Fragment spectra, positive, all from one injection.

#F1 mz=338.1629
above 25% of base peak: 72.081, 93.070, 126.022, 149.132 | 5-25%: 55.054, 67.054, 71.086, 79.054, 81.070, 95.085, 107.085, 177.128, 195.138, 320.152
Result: Ion C14H28NO6S+, likely [M+H]+ of C14H27NO6S; structure open. Confidence 0.73. Retention time: 4.6 min.
Annotated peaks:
320.152 = C14H26NO5S+
195.138 = C12H19O2+
177.128 = C12H17O+
149.132 = C11H17+
126.022 = C2H8NO3S+
107.085 = C8H11+
95.085 = C7H11+
93.070 = C7H9+
81.070 = C6H9+
79.054 = C6H7+
72.081 = C4H10N+
71.086 = C5H11+
67.054 = C5H7+
55.054 = C4H7+

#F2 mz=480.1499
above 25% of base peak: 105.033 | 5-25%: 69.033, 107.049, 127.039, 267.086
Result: Ion formula probably C22H26NO11+. Confidence 0.75. Retention time: 4.7 min.
Annotated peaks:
267.086 = C13H15O6+
127.039 = C6H7O3+
107.049 = C7H7O+
105.033 = C7H5O+
69.033 = C4H5O+

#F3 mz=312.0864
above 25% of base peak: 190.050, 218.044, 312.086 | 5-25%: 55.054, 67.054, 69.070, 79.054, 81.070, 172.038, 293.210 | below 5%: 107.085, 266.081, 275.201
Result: Ion C17H14NO5+, likely [M+H]+ of C17H13NO5; structure open. Confidence 0.92. Retention time: 4.8 min.
Annotated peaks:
312.086 = precursor
266.081 = C16H12NO3+
218.044 = C11H8NO4+
190.050 = C10H8NO3+
172.038 = C10H6NO2+
79.054 = C6H7+
67.054 = C5H7+
55.054 = C4H7+

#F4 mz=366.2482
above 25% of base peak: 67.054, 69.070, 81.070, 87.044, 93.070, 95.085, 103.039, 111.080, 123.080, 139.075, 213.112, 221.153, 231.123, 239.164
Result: Ion C17H36NO7+, likely [M+NH4]+ of C17H32O7; structure open. Confidence 0.98. Retention time: 4.7 min.
Annotated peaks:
239.164 = C14H23O3+
221.153 = C14H21O2+
139.075 = C8H11O2+
123.080 = C8H11O+
111.080 = C7H11O+
103.039 = C4H7O3+
95.085 = C7H11+
93.070 = C7H9+
87.044 = C4H7O2+
81.070 = C6H9+
69.070 = C5H9+
67.054 = C5H7+

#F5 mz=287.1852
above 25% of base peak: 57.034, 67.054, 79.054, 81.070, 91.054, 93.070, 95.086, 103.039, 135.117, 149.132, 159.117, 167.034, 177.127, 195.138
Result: The ion is C15H27O5+. Confidence 0.97. Retention time: 5.6 min.
Annotated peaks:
195.138 = C12H19O2+
177.127 = C12H17O+
159.117 = C12H15+
149.132 = C11H17+
135.117 = C10H15+
103.039 = C4H7O3+
95.086 = C7H11+
93.070 = C7H9+
91.054 = C7H7+
81.070 = C6H9+
79.054 = C6H7+
67.054 = C5H7+
57.034 = C3H5O+

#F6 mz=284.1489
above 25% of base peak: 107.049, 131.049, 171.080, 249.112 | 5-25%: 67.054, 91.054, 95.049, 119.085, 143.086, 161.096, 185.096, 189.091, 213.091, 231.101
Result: Ion C14H22NO5+, likely [M+NH4]+ of C14H18O5; structure open. Confidence 0.98. Retention time: 5.3 min.
Annotated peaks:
249.112 = C14H17O4+
231.101 = C14H15O3+
213.091 = C14H13O2+
189.091 = C12H13O2+
185.096 = C13H13O+
171.080 = C12H11O+
161.096 = C11H13O+
143.086 = C11H11+
131.049 = C9H7O+
119.085 = C9H11+
107.049 = C7H7O+
95.049 = C6H7O+
91.054 = C7H7+
67.054 = C5H7+

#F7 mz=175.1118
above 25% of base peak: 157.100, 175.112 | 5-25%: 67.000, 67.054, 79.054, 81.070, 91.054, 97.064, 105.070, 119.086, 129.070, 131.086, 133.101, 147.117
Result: The ion is C12H15O+. May be an in-source fragment. Confidence 1.00. Retention time: 4.7 min.
Annotated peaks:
175.112 = precursor
157.100 = C12H13+
147.117 = C11H15+
133.101 = C10H13+
131.086 = C10H11+
129.070 = C10H9+
119.086 = C9H11+
105.070 = C8H9+
97.064 = C6H9O+
91.054 = C7H7+
81.070 = C6H9+
79.054 = C6H7+
67.054 = C5H7+

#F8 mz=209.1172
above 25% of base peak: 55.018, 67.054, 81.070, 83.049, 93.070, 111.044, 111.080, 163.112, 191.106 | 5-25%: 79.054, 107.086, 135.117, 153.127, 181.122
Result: Level 3: related to the [M+H-H2O]+ ion of 5-(6-Methyl-6-hydroxyheptyl)furan-2(5H)-one, CC(C)(O)CCCCCC1C=CC(=O)O1, with +O -H2 (+13.9793 Da). Ion formula C12H17O3+. The formula is firmer than the structure. Retention time: 4.8 min.
Annotated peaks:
191.106 = C12H15O2+
163.112 = C11H15O+
135.117 = C10H15+
111.080 = C7H11O+
111.044 = C6H7O2+
107.086 = C8H11+
93.070 = C7H9+
83.049 = C5H7O+
81.070 = C6H9+
79.054 = C6H7+
67.054 = C5H7+
55.018 = C3H3O+

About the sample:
Organism: Mus musculus
Acquired on: Q Exactive
Dataset: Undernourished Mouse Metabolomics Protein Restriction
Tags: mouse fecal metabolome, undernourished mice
